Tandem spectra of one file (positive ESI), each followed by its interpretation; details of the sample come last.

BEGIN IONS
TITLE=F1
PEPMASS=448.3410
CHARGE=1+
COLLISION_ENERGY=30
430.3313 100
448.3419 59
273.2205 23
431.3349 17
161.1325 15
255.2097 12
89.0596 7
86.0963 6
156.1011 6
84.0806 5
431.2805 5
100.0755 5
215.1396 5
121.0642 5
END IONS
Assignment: The ion is C27H46NO4+. Class: Steroids and steroid derivatives. Confidence 1.00. tR 407 s.
Fragment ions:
- 448.3419 precursor
- 430.3313 C27H44NO3+ (loss of H2O)
- 273.2205 C19H29O+ (loss of C8H17NO3)
- 255.2097 C19H27+ (loss of C8H19NO4)
- 161.1325 C12H17+
- 156.1011 C8H14NO2+
- 121.0642 C8H9O+
- 100.0755 C5H10NO+
- 86.0963 C5H12N+
- 84.0806 C5H10N+

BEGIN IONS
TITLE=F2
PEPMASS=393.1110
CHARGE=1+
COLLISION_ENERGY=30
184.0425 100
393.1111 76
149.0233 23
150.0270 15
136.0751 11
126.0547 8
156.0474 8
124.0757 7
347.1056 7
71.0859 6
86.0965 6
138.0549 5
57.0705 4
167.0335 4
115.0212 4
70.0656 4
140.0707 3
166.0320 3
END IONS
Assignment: Likely formula C18H20N2O6S ([M+H]+, ion C18H21N2O6S+). Class: Carboxylic acids and derivatives. Confidence 0.93. tR 408 s.
Fragment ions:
- 393.1111 precursor
- 347.1056 C17H19N2O4S+ (loss of CH2O2)
- 184.0425 C8H10NO2S+
- 167.0335 C8H7O4+
- 156.0474 C7H10NOS+
- 149.0233 C8H5O3+
- 138.0549 C7H8NO2+
- 136.0751 C8H10NO+
- 126.0547 C6H8NO2+
- 124.0757 C7H10NO+
- 86.0965 C5H12N+
- 71.0859 C5H11+
- 57.0705 C4H9+

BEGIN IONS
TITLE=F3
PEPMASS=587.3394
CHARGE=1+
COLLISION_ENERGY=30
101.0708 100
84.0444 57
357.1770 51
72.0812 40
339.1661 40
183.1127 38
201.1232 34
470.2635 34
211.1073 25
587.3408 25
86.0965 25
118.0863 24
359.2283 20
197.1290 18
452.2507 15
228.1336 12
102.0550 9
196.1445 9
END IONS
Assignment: Likely formula C26H46N6O9 ([M+H]+, ion C26H47N6O9+). Class: Carboxylic acids and derivatives. Confidence 0.95. tR 408 s.
Fragment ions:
- 587.3408 precursor
- 452.2507 C21H34N5O6+ (loss of C5H13NO3)
- 359.2283 C16H31N4O5+
- 357.1770 C15H25N4O6+
- 339.1661 C15H23N4O5+
- 228.1336 C10H18N3O3+
- 211.1073 C10H15N2O3+
- 201.1232 C9H17N2O3+
- 197.1290 C10H17N2O2+
- 196.1445 C10H18N3O+
- 183.1127 C9H15N2O2+
- 118.0863 C5H12NO2+
- 102.0550 C4H8NO2+
- 101.0708 C4H9N2O+
- 86.0965 C5H12N+
- 84.0444 C4H6NO+
- 72.0812 C4H10N+

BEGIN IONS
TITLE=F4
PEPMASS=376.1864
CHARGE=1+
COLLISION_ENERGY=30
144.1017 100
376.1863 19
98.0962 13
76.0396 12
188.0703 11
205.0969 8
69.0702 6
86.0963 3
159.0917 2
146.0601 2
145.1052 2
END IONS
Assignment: Likely formula C19H25N3O5 ([M+H]+, ion C19H26N3O5+). Class: Carboxylic acids and derivatives. Confidence 1.00. tR 413 s.
Structure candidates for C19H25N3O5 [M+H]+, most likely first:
- CCC(C)C(NCC(=O)O)C(=O)NC(Cc1c[nH]c2ccccc12)C(=O)O (in silico), p=0.12
- other, p=0.88
Fragment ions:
- 376.1863 precursor
- 205.0969 C11H13N2O2+ (loss of C8H13NO3)
- 188.0703 C11H10NO2+ (loss of C8H16N2O3)
- 144.1017 C7H14NO2+
- 98.0962 C6H12N+
- 76.0396 C2H6NO2+
- 69.0702 C5H9+

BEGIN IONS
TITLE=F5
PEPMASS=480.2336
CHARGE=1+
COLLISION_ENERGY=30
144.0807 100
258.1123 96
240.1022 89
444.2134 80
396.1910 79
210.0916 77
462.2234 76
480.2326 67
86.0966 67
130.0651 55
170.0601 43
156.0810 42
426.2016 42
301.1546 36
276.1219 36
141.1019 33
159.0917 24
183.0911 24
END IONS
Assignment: Likely formula C23H33N3O8 ([M+H]+, ion C23H34N3O8+). Class: Carboxylic acids and derivatives. Confidence 0.92. tR 416 s.
Fragment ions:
- 480.2326 precursor
- 462.2234 C23H32N3O7+ (loss of H2O)
- 444.2134 C23H30N3O6+ (loss of 2 H2O)
- 426.2016 C23H28N3O5+ (loss of 3 H2O)
- 396.1910 C22H26N3O4+ (loss of CH8O4)
- 301.1546 C17H21N2O3+ (loss of C6H13NO5)
- 276.1219 C15H18NO4+
- 258.1123 C15H16NO3+
- 240.1022 C15H14NO2+
- 210.0916 C14H12NO+
- 183.0911 C12H11N2+
- 170.0601 C11H8NO+
- 159.0917 C10H11N2+
- 156.0810 C11H10N+
- 144.0807 C10H10N+
- 141.1019 C7H13N2O+
- 130.0651 C9H8N+
- 86.0966 C5H12N+

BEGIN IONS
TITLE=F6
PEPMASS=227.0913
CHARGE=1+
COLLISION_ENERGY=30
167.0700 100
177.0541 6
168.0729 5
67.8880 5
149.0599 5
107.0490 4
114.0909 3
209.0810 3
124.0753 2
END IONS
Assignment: Likely formula C11H14O5 ([M+H]+, ion C11H15O5+). Confidence 0.88. tR 420 s.
Fragment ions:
- 177.0541 C10H9O3+ (loss of CH6O2)
- 167.0700 C9H11O3+ (loss of C2H4O2)
- 149.0599 C9H9O2+ (loss of C2H6O3)

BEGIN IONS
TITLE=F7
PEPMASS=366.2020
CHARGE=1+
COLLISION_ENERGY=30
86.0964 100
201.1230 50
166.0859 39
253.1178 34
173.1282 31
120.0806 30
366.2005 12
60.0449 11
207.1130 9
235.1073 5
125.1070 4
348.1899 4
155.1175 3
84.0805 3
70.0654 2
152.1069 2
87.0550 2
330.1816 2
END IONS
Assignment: Likely formula C18H27N3O5 ([M+H]+, ion C18H28N3O5+). Class: Polypeptides. Confidence 0.97. tR 422 s.
Structure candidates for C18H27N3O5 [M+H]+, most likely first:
- Ile-Ser-Phe, CCC(C)C(N)C(=O)NC(CO)C(=O)NC(Cc1ccccc1)C(=O)O, p=0.50
- Leu-Ser-Phe, CC(C)CC(N)C(=O)NC(CO)C(=O)NC(Cc1ccccc1)C(=O)O, p=0.12
- other, p=0.38
Fragment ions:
- 366.2005 precursor
- 253.1178 C12H17N2O4+ (loss of C6H11NO)
- 235.1073 C12H15N2O3+ (loss of C6H13NO2)
- 207.1130 C11H15N2O2+ (loss of C7H13NO3)
- 201.1230 C9H17N2O3+ (loss of C9H11NO2)
- 173.1282 C8H17N2O2+ (loss of C10H11NO3)
- 166.0859 C9H12NO2+
- 120.0806 C8H10N+
- 86.0964 C5H12N+
- 60.0449 C2H6NO+

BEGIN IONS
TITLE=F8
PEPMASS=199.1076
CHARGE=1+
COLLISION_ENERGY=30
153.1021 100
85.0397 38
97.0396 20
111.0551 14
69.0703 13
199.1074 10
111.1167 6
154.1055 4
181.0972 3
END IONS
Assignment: Likely formula C9H14N2O3 ([M+H]+, ion C9H15N2O3+). Class: Carboxylic acids and derivatives. Confidence 0.96. tR 425 s.
Structure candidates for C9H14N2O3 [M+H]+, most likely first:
- 2-[(2-isocyanoacetyl)amino]-4-methylpentanoic acid, [C-]#[N+]CC(=O)NC(CC(C)C)C(=O)O, p=0.25
- 4-methyl-2-(2-oxo-1H-imidazol-3-yl)pentanoic acid, CC(C)CC(C(=O)O)n1cc[nH]c1=O, p=0.07
- other, p=0.68
Fragment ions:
- 199.1074 precursor
- 153.1021 C8H13N2O+ (loss of CH2O2)
- 111.1167 C8H15+ (loss of CN2O3)
- 111.0551 C5H7N2O+ (loss of C4H8O2)
- 97.0396 C4H5N2O+ (loss of C5H10O2)
- 85.0397 C3H5N2O+ (loss of C6H10O2)
- 69.0703 C5H9+ (loss of C4H6N2O3)

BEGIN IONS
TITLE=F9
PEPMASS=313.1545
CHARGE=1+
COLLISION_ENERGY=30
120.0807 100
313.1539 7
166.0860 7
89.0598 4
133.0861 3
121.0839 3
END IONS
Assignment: [M+H]+ of C18H20N2O3: Phe-Phe, NC(Cc1ccccc1)C(=O)NC(Cc1ccccc1)C(=O)O, or an isomer much like it. Class: Carboxylic acids and derivatives. Confidence 0.95. tR 426 s.
Structure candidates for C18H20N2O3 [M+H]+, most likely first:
- Phe-Phe, NC(Cc1ccccc1)C(=O)NC(Cc1ccccc1)C(=O)O, p=0.95
- other, p=0.05
Fragment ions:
- 313.1539 precursor
- 166.0860 C9H12NO2+ (loss of C9H9NO)
- 120.0807 C8H10N+ (loss of C10H11NO3)

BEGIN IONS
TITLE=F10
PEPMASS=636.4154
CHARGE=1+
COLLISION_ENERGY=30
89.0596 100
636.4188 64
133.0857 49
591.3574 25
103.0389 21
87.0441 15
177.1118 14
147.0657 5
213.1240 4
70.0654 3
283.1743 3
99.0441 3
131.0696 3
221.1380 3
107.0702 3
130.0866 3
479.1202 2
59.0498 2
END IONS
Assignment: Likely formula C28H58O14 ([M+NH4]+, ion C28H62NO14+). Class: Organooxygen compounds. Confidence 0.90. tR 431 s.
Structure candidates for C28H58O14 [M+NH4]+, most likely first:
- CCOCCOCCOCCOCCOCCOCCOCCOCCOCCOCCOCCOCCOCCO, p=0.19
- OCCOCCOCCOCCOCCOCCOCCCCOCCOCCOCCOCCOCCOCCO (in silico), p=0.13
- other, p=0.68
Fragment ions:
- 636.4188 precursor
- 591.3574 C26H55O14+ (loss of C2H7N)
- 177.1118 C8H17O4+
- 147.0657 C6H11O4+
- 133.0857 C6H13O3+
- 103.0389 C4H7O3+
- 89.0596 C4H9O2+
- 87.0441 C4H7O2+

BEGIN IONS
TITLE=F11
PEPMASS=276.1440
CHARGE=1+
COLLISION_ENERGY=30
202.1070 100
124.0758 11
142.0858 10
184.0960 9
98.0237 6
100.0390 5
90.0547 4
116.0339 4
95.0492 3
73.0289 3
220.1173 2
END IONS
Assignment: Likely formula C12H21NO6 ([M+H]+, ion C12H22NO6+). Confidence 0.95. tR 434 s.
Structure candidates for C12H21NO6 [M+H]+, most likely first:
- CCC(=O)OCC(C)(C)C(O)C(=O)NCCC(=O)O (in silico), p=0.20
- CCC(=O)OC(=O)CCNC(=O)C(O)C(C)(C)CO, p=0.05
- other, p=0.75
Fragment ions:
- 202.1070 C9H16NO4+ (loss of C3H6O2)
- 184.0960 C9H14NO3+ (loss of C3H8O3)
- 142.0858 C7H12NO2+ (loss of C5H10O4)
- 124.0758 C7H10NO+ (loss of C5H12O5)
- 100.0390 C4H6NO2+ (loss of C8H16O4)
- 98.0237 C4H4NO2+ (loss of C8H18O4)
- 90.0547 C3H8NO2+ (loss of C9H14O4)

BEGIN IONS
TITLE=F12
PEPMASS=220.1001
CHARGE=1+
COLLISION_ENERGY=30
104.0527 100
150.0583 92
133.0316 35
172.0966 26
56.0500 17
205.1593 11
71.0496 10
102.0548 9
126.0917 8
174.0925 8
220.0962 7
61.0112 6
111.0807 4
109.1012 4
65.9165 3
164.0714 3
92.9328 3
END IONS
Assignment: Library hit: Met-C4:0; C9H17NO3S; [M+H]+; CCCC(=O)NC(CCSC)C(=O)O. tR 435 s.
Fragment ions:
- 172.0966 C8H14NO3+ (loss of CH4S)
- 150.0583 C5H12NO2S+ from *NC(CCSC)C(=O)O
- 133.0316 C5H9O2S+ from *C(CCSC)C(=O)O
- 126.0917 C7H12NO+ (loss of C2H6O2S)
- 104.0527 C4H10NS+ (loss of C5H8O3)
- 102.0548 C4H8NO2+ (loss of C5H10OS)
- 71.0496 C4H7O+ from *C(=O)CCC
- 61.0112 C2H5S+ (loss of C7H13NO3)
- 56.0500 C3H6N+ (loss of C6H12O3S)

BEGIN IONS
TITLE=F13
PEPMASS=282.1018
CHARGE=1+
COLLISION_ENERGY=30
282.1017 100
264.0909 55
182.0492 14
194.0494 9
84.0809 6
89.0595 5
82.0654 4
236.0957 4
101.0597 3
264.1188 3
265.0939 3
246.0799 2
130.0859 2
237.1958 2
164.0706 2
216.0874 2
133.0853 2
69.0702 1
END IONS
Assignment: Tentative composition C11H16N5O2S+. Confidence 0.51. tR 437 s.
Fragment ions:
- 282.1017 precursor
- 264.0909 C11H14N5OS+ (loss of H2O)
- 246.0799 C11H12N5S+ (loss of 2 H2O)
- 236.0957 C10H14N5S+ (loss of CH2O2)
- 194.0494 C7H8N5S+ (loss of C4H8O2)
- 182.0492 C6H8N5S+ (loss of C5H8O2)
- 130.0859 C6H12NO2+ (loss of C5H4N4S)
- 101.0597 C5H9O2+ (loss of C6H7N5S)
- 84.0809 C5H10N+ (loss of C6H6N4O2S)
- 82.0654 C5H8N+

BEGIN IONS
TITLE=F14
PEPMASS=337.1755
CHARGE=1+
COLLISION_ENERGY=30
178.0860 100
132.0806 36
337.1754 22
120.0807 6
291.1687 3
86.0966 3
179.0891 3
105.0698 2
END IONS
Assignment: Likely formula C17H24N2O5 ([M+H]+, ion C17H25N2O5+). Class: Carboxylic acids and derivatives. Confidence 0.97. tR 438 s.
Structure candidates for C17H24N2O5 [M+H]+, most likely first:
- CC(C)CC(NC(=O)C(Cc1ccccc1)NCC(=O)O)C(=O)O, p=0.49
- CC(C)CC(NC(=O)CNC(Cc1ccccc1)C(=O)O)C(=O)O (in silico), p=0.05
- other, p=0.46
Fragment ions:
- 337.1754 precursor
- 178.0860 C10H12NO2+ (loss of C7H13NO3)
- 132.0806 C9H10N+
- 120.0807 C8H10N+

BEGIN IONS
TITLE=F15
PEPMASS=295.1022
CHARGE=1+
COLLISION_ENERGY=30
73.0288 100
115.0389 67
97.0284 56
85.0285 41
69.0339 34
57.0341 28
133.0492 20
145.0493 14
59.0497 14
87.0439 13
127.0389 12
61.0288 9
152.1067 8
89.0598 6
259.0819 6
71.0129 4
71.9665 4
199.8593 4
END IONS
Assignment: The ion is C11H19O9+. Confidence 1.00. tR 442 s.
Fragment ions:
- 259.0819 C11H15O7+ (loss of 2 H2O)
- 145.0493 C6H9O4+ (loss of C5H10O5)
- 133.0492 C5H9O4+ (loss of C6H10O5)
- 127.0389 C6H7O3+ (loss of C5H12O6)
- 115.0389 C5H7O3+ (loss of C6H12O6)
- 97.0284 C5H5O2+ (loss of C6H14O7)
- 89.0598 C4H9O2+
- 87.0439 C4H7O2+
- 85.0285 C4H5O2+
- 73.0288 C3H5O2+
- 71.0129 C3H3O2+
- 69.0339 C4H5O+
- 61.0288 C2H5O2+
- 59.0497 C3H7O+
- 57.0341 C3H5O+

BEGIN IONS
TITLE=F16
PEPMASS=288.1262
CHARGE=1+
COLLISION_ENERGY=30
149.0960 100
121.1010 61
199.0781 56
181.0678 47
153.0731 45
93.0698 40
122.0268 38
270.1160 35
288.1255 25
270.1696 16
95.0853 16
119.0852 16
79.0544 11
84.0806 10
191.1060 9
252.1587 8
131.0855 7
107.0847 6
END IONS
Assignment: The ion is C13H22NO4S+. Confidence 0.99. tR 451 s.
Fragment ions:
- 288.1255 precursor
- 270.1160 C13H20NO3S+ (loss of H2O)
- 199.0781 C10H15O2S+ (loss of C3H7NO2)
- 191.1060 C12H15O2+ (loss of CH7NO2S)
- 181.0678 C10H13OS+ (loss of C3H9NO3)
- 153.0731 C9H13S+ (loss of C4H9NO4)
- 149.0960 C10H13O+ (loss of C3H9NO3S)
- 131.0855 C10H11+ (loss of C3H11NO4S)
- 122.0268 C3H8NO2S+ (loss of C10H14O2)
- 121.1010 C9H13+ (loss of C4H9NO4S)
- 119.0852 C9H11+ (loss of C4H11NO4S)
- 107.0847 C8H11+ (loss of C5H11NO4S)
- 95.0853 C7H11+ (loss of C6H11NO4S)
- 93.0698 C7H9+ (loss of C6H13NO4S)
- 84.0806 C5H10N+
- 79.0544 C6H7+

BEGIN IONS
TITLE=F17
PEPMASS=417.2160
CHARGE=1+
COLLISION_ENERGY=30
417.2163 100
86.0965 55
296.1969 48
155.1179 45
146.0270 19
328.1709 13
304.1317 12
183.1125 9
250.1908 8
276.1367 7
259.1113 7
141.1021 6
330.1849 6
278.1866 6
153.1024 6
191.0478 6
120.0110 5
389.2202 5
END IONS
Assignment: The ion is C18H33N4O5S+. Confidence 0.99. tR 453 s.
Fragment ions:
- 417.2163 precursor
- 389.2202 C17H33N4O4S+ (loss of CO)
- 330.1849 C15H28N3O3S+ (loss of C3H5NO2)
- 304.1317 C12H22N3O4S+ (loss of C6H11NO)
- 296.1969 C15H26N3O3+ (loss of C3H7NO2S)
- 278.1866 C15H24N3O2+ (loss of C3H9NO3S)
- 276.1367 C11H22N3O3S+ (loss of C7H11NO2)
- 259.1113 C11H19N2O3S+ (loss of C7H14N2O2)
- 250.1908 C14H24N3O+ (loss of C4H9NO4S)
- 191.0478 C6H11N2O3S+
- 183.1125 C9H15N2O2+
- 155.1179 C8H15N2O+
- 153.1024 C8H13N2O+
- 146.0270 C5H8NO2S+
- 141.1021 C7H13N2O+
- 120.0110 C3H6NO2S+
- 86.0965 C5H12N+

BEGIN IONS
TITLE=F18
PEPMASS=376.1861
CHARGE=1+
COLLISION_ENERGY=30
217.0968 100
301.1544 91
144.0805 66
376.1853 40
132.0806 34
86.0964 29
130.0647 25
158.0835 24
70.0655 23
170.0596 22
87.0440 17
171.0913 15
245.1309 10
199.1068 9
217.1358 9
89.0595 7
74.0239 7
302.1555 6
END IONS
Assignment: Likely formula C19H25N3O5 ([M+H]+, ion C19H26N3O5+). Class: Carboxylic acids and derivatives. Confidence 0.98. tR 456 s.
Structure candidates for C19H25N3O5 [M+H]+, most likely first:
- CC(C)CC(NC(=O)C(Cc1c[nH]c2ccccc12)NCC(=O)O)C(=O)O (in silico), p=0.10
- CCC(C)C(NC(=O)C(Cc1c[nH]c2ccccc12)NCC(=O)O)C(=O)O (in silico), p=0.05
- other, p=0.85
Fragment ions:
- 376.1853 precursor
- 301.1544 C17H21N2O3+ (loss of C2H5NO2)
- 217.0968 C12H13N2O2+ (loss of C7H13NO3)
- 199.1068 C9H15N2O3+ (loss of C10H11NO2)
- 171.0913 C11H11N2+
- 170.0596 C11H8NO+
- 158.0835 C10H10N2+•
- 144.0805 C10H10N+
- 132.0806 C9H10N+
- 130.0647 C9H8N+
- 87.0440 C4H7O2+
- 86.0964 C5H12N+
- 74.0239 C2H4NO2+
- 70.0655 C4H8N+

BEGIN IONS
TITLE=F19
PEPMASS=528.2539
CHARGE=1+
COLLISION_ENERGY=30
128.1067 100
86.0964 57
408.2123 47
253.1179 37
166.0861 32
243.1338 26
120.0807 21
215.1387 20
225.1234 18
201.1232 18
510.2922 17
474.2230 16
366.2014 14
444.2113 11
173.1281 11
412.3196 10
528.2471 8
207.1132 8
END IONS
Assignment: Likely formula C24H37N3O10 ([M+H]+, ion C24H38N3O10+). Confidence 0.99. tR 458 s.
Structure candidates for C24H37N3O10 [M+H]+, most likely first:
- CC(C)CC(NC1OC(CO)C(O)C(O)C1O)C(=O)NC(CO)C(=O)NC(Cc1ccccc1)C(=O)O (in silico), p=0.10
- other, p=0.90
Fragment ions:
- 474.2230 C24H32N3O7+ (loss of 3 H2O)
- 444.2113 C23H30N3O6+ (loss of CH8O4)
- 408.2123 C20H30N3O6+ (loss of C4H8O4)
- 366.2014 C18H28N3O5+ (loss of C6H10O5)
- 253.1179 C12H17N2O4+
- 243.1338 C11H19N2O4+
- 225.1234 C11H17N2O3+
- 215.1387 C10H19N2O3+
- 207.1132 C11H15N2O2+
- 201.1232 C9H17N2O3+
- 173.1281 C8H17N2O2+
- 166.0861 C9H12NO2+
- 128.1067 C7H14NO+
- 120.0807 C8H10N+
- 86.0964 C5H12N+

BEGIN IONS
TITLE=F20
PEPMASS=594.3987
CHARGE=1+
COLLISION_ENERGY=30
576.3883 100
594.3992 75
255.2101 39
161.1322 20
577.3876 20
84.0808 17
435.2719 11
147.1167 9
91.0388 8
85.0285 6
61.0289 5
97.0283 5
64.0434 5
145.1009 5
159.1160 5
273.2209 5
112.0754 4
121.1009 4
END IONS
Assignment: Likely formula C33H55NO8 ([M+H]+, ion C33H56NO8+). Class: Steroids and steroid derivatives. Confidence 0.89. tR 458 s.
Structure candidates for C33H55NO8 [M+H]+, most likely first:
- CC1CNC2(OC3CC4C5CCC6CC(OC7OC(CO)C(O)C(O)C7O)CCC6(C)C5CCC4(C)C3C2C)C(O)C1 (in silico), p=0.18
- other, p=0.82
Fragment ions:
- 594.3992 precursor
- 576.3883 C33H54NO7+ (loss of H2O)
- 435.2719 C25H39O6+ (loss of C8H17NO2)
- 273.2209 C19H29O+
- 255.2101 C19H27+
- 161.1322 C12H17+
- 159.1160 C12H15+
- 147.1167 C11H15+
- 145.1009 C11H13+
- 121.1009 C9H13+
- 112.0754 C6H10NO+
- 97.0283 C5H5O2+
- 91.0388 C3H7O3+
- 85.0285 C4H5O2+
- 84.0808 C5H10N+
- 61.0289 C2H5O2+

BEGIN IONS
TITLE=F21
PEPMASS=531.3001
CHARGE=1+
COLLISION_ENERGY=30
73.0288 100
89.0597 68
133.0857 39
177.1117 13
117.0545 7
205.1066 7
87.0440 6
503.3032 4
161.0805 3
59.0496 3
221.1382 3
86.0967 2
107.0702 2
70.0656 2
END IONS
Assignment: Likely formula C23H46O13 ([M+H]+, ion C23H47O13+). Confidence 0.95. tR 463 s.
Structure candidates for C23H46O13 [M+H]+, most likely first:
- COC(=O)COCCOCCOCCOCCOCCOCCOCCOCCOCCOCCO, p=0.30
- O=C(O)CCOCCOCCOCCOCCOCCOCCOCCOCCOCCOCCO, p=0.27
- other, p=0.43
Fragment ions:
- 205.1066 C9H17O5+
- 177.1117 C8H17O4+
- 133.0857 C6H13O3+
- 117.0545 C5H9O3+
- 89.0597 C4H9O2+
- 87.0440 C4H7O2+
- 73.0288 C3H5O2+

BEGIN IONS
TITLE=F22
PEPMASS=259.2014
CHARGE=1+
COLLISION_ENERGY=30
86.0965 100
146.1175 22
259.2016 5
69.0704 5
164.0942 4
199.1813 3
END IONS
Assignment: Likely formula C13H26N2O3 ([M+H]+, ion C13H27N2O3+). Class: Carboxylic acids and derivatives. Confidence 0.97. tR 464 s.
Fragment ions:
- 259.2016 precursor
- 146.1175 C7H16NO2+ (loss of C6H11NO)
- 86.0965 C5H12N+ (loss of C8H15NO3)
- 69.0704 C5H9+ (loss of C8H18N2O3)

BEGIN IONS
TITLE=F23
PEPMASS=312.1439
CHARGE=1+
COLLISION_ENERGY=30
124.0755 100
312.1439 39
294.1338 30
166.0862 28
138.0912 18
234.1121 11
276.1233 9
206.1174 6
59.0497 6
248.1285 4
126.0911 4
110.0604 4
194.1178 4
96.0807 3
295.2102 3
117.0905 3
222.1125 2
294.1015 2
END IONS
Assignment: The ion is C15H22NO6+. Confidence 0.99. tR 469 s.
Fragment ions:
- 312.1439 precursor
- 294.1338 C15H20NO5+ (loss of H2O)
- 276.1233 C15H18NO4+ (loss of 2 H2O)
- 248.1285 C14H18NO3+ (loss of CH2O2 + H2O)
- 234.1121 C13H16NO3+ (loss of C2H6O3)
- 206.1174 C12H16NO2+ (loss of C3H6O4)
- 166.0862 C9H12NO2+ (loss of C6H10O4)
- 138.0912 C8H12NO+ (loss of C7H10O5)
- 126.0911 C7H12NO+ (loss of C8H10O5)
- 124.0755 C7H10NO+ (loss of C8H12O5)
- 59.0497 C3H7O+

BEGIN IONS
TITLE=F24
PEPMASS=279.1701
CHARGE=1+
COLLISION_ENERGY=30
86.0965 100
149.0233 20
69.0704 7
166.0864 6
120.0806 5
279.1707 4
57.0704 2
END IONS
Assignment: Likely formula C15H22N2O3 ([M+H]+, ion C15H23N2O3+). Class: Carboxylic acids and derivatives. Confidence 1.00. tR 469 s.
Structure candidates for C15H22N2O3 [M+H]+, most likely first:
- H-Ile-Phe, CCC(C)C(N)C(=O)NC(Cc1ccccc1)C(=O)O, p=0.17
- H-Leu-Phe-OH, CC(C)CC(N)C(=O)NC(Cc1ccccc1)C(=O)O, p=0.06
- other, p=0.77
Fragment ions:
- 279.1707 precursor
- 166.0864 C9H12NO2+ (loss of C6H11NO)
- 149.0233 C8H5O3+ (loss of C7H18N2)
- 120.0806 C8H10N+ (loss of C7H13NO3)
- 86.0965 C5H12N+ (loss of C10H11NO3)
- 69.0704 C5H9+

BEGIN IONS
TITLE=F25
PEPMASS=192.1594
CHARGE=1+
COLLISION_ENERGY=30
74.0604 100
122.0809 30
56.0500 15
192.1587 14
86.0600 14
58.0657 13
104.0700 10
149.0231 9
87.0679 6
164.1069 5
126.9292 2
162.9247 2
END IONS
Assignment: Tentative composition C9H22NO3+. Confidence 0.83. tR 472 s.
Fragment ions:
- 192.1587 precursor
- 122.0809 C4H12NO3+ (loss of C5H10)
- 104.0700 C4H10NO2+ (loss of C5H12O)
- 86.0600 C4H8NO+ (loss of C5H14O2)
- 74.0604 C3H8NO+ (loss of C6H14O2)
- 58.0657 C3H8N+ (loss of C6H14O3)
- 56.0500 C3H6N+ (loss of C6H16O3)

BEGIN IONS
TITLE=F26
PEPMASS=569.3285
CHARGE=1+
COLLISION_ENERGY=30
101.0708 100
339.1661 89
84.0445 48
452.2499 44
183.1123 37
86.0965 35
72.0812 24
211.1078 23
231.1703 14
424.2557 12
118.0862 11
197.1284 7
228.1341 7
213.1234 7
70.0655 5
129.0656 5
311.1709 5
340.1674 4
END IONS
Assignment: Likely formula C26H44N6O8 ([M+H]+, ion C26H45N6O8+). Class: Polypeptides. Confidence 0.94. tR 476 s.
Structure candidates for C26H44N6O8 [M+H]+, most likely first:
- CCC(C)C(NC(=O)C(CCC(N)=O)NC(=O)C(NC(=O)C1CCC(=O)N1)C(C)C)C(=O)NC(C(=O)O)C(C)C (in silico), p=0.06
- CC(C)CC(NC(=O)C(CCC(N)=O)NC(=O)C(NC(=O)C1CCC(=O)N1)C(C)C)C(=O)NC(C(=O)O)C(C)C (in silico), p=0.05
- other, p=0.89
Fragment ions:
- 452.2499 C21H34N5O6+ (loss of C5H11NO2)
- 424.2557 C20H34N5O5+ (loss of C6H11NO3)
- 339.1661 C15H23N4O5+
- 231.1703 C11H23N2O3+
- 228.1341 C10H18N3O3+
- 213.1234 C10H17N2O3+
- 211.1078 C10H15N2O3+
- 197.1284 C10H17N2O2+
- 183.1123 C9H15N2O2+
- 129.0656 C5H9N2O2+
- 118.0862 C5H12NO2+
- 101.0708 C4H9N2O+
- 86.0965 C5H12N+
- 84.0445 C4H6NO+
- 72.0812 C4H10N+
- 70.0655 C4H8N+

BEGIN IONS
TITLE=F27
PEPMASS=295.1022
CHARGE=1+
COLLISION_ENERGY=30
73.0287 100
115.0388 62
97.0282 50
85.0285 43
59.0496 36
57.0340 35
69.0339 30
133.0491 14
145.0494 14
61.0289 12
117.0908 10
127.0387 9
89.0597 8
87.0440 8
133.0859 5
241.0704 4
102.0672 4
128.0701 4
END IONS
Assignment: The ion is C11H19O9+. Confidence 1.00. tR 477 s.
Fragment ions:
- 241.0704 C11H13O6+ (loss of 3 H2O)
- 145.0494 C6H9O4+ (loss of C5H10O5)
- 133.0859 C6H13O3+ (loss of C5H6O6)
- 133.0491 C5H9O4+ (loss of C6H10O5)
- 127.0387 C6H7O3+ (loss of C5H12O6)
- 117.0908 C6H13O2+ (loss of C5H6O7)
- 115.0388 C5H7O3+ (loss of C6H12O6)
- 97.0282 C5H5O2+ (loss of C6H14O7)
- 89.0597 C4H9O2+
- 87.0440 C4H7O2+
- 85.0285 C4H5O2+
- 73.0287 C3H5O2+
- 69.0339 C4H5O+
- 61.0289 C2H5O2+
- 59.0496 C3H7O+
- 57.0340 C3H5O+

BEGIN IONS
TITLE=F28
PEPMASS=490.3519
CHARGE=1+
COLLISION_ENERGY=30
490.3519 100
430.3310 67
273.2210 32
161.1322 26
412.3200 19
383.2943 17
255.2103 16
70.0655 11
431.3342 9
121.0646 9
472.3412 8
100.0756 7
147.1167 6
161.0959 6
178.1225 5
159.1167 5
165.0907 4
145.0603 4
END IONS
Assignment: The ion is C29H48NO5+. Class: Steroids and steroid derivatives. Confidence 1.00. tR 478 s.
Fragment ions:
- 490.3519 precursor
- 472.3412 C29H46NO4+ (loss of H2O)
- 430.3310 C27H44NO3+ (loss of C2H4O2)
- 412.3200 C27H42NO2+ (loss of C2H6O3)
- 383.2943 C26H39O2+ (loss of C3H9NO3)
- 273.2210 C19H29O+
- 255.2103 C19H27+
- 178.1225 C11H16NO+
- 165.0907 C10H13O2+
- 161.1322 C12H17+
- 161.0959 C11H13O+
- 159.1167 C12H15+
- 147.1167 C11H15+
- 121.0646 C8H9O+
- 100.0756 C5H10NO+
- 70.0655 C4H8N+

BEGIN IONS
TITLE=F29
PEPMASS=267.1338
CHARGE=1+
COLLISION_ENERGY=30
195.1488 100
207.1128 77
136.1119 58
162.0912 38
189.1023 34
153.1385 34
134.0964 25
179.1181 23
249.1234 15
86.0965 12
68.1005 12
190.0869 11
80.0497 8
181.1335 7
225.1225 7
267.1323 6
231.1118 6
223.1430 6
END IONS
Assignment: Likely formula C13H18N2O4 ([M+H]+, ion C13H19N2O4+). Confidence 0.96. tR 483 s.
Structure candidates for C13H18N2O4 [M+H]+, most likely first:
- CC(=O)NCCCCCn1c(C=O)ccc1C(=O)O (in silico), p=0.13
- CC(=O)NCCCCC1=C(C(=O)O)N2C(=O)CC2C1, p=0.04
- CC(=O)NCCCCCn1cccc1C(=O)C(=O)O (in silico), p=0.03
- other, p=0.80
Fragment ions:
- 267.1323 precursor
- 249.1234 C13H17N2O3+ (loss of H2O)
- 231.1118 C13H15N2O2+ (loss of 2 H2O)
- 225.1225 C11H17N2O3+ (loss of C2H2O)
- 223.1430 C12H19N2O2+ (loss of CO2)
- 207.1128 C11H15N2O2+ (loss of C2H4O2)
- 195.1488 C11H19N2O+ (loss of C2O3)
- 190.0869 C11H12NO2+ (loss of C2H7NO2)
- 189.1023 C11H13N2O+ (loss of C2H6O3)
- 181.1335 C10H17N2O+ (loss of C3H2O3)
- 179.1181 C10H15N2O+ (loss of C3H4O3)
- 162.0912 C10H12NO+ (loss of C3H7NO3)
- 153.1385 C9H17N2+ (loss of C4H2O4)
- 136.1119 C9H14N+ (loss of C4H5NO4)
- 134.0964 C9H12N+ (loss of C4H7NO4)
- 86.0965 C5H12N+ (loss of C8H7NO4)
- 80.0497 C5H6N+ (loss of C8H13NO4)

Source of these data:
Mass spectrometer: Thermo Scientific Q Exactive Plus
